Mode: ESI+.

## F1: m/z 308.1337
# +++ > 30 %
164.1067 [C10H14NO+ loss of C2H8O7], 210.1122 [C11H16NO3+ loss of CH6O5], 226.1067 [C11H16NO4+ loss of CH6O4], 244.1177 [C11H18NO5+ loss of CH2O2 + H2O], 270.1332, 272.1125 [C12H18NO6+ loss of 2 H2O]
# ++ 5–30 %
86.0969 [C5H12N+], 97.0288 [C5H5O2+], 128.1069 [C7H14NO+ loss of C5H8O7], 144.1020 [C7H14NO2+ loss of C5H8O6], 152.0336 [C7H6NO3+ loss of C5H16O5], 156.1020 [C8H14NO2+ loss of C4H8O6], 208.0961 [C11H14NO3+ loss of CH8O5], 214.1072 [C10H16NO4+ loss of C2H6O4], 245.1220, 262.1278 [C11H20NO6+ loss of CH2O2], 288.1433, 290.1229 [C12H20NO7+ loss of H2O]
ID: Likely formula C12H21NO8 ([M+H]+, ion C12H22NO8+). Class: Carboxylic acids and derivatives. Estimated probability 0.95. Retention 0.4 min.
Ranked candidates for C12H21NO8 [M+H]+: CC(C)CC(NC(=O)C1OC(O)C(O)C(O)C1O)C(=O)O (in silico) 17% | CC(C)CC(NC(=O)C(O)C(O)C(O)C(O)C=O)C(=O)O (in silico) 4% | none of these 79%

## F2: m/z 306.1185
# +++ > 30 %
164.1064 [C10H14NO+ loss of C2H6O7], 210.1125 [C11H16NO3+ loss of CH4O5], 226.1073 [C11H16NO4+ loss of CH4O4], 242.1019 [C11H16NO5+ loss of CH2O2 + H2O], 244.1173 [C11H18NO5+ loss of CH2O3], 260.1120 [C11H18NO6+ loss of CH2O2], 270.0976 [C12H16NO6+ loss of 2 H2O], 270.1312, 272.1129, 288.1086 [C12H18NO7+ loss of H2O]
# ++ 5–30 %
112.0758 [C6H10NO+ loss of C6H10O7], 116.0709 [C5H10NO2+ loss of C7H10O6], 128.0707 [C6H10NO2+ loss of C6H10O6], 128.1075 [C7H14NO+ loss of C5H6O7], 194.0814 [C10H12NO3+ loss of C2H8O5], 214.1080 [C10H16NO4+ loss of C2H4O4], 228.0869 [C10H14NO5+ loss of C2H6O3], 262.1265
ID: Composition C12H20NO8+; not identified further. Estimated probability 1.00. Retention 0.4 min.

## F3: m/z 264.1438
# +++ > 30 %
200.1276 [C10H18NO3+ loss of CH2O2 + H2O]
# ++ 5–30 %
86.0961 [C5H12N+ loss of C6H10O6], 87.0338, 87.0427, 120.0801 [C8H10N+ loss of C3H12O6], 126.0540 [C6H8NO2+ loss of C5H14O4], 128.1075 [C7H14NO+ loss of C4H8O5], 131.0570, 144.0657 [C6H10NO3+ loss of C5H12O3], 182.1170 [C10H16NO2+ loss of CH6O4], 190.0700 [C7H12NO5+ loss of C4H10O], 201.1297, 228.1223 [C11H18NO4+ loss of 2 H2O], 246.1342 [C11H20NO5+ loss of H2O]
# + ≤ 5 %
140.1070, 153.0197, 164.1090, 218.1385 [C10H20NO4+ loss of CH2O2]
ID: Likely formula C11H21NO6 ([M+H]+, ion C11H22NO6+). Class: Carboxylic acids and derivatives. Estimated probability 0.97. Retention 0.5 min.
Ranked candidates for C11H21NO6 [M+H]+: CC(C)CC(NCC(=O)C(O)C(O)CO)C(=O)O 19% | CC(C)CC(NCC1(O)OCC(O)C1O)C(=O)O (in silico) 16% | none of these 65%

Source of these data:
Source given for the study: food metagenome
Instrument: maXis
Study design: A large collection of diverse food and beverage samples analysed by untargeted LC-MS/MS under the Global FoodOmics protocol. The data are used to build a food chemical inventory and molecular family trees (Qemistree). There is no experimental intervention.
This injection: material: Lorimar 2014 80% Sangiovese, 15% Merlot, 5 % Cabernet Sauvignon-15.3% ABV; method: dilution 1x
Study: GFOP - subsets - Qemistree
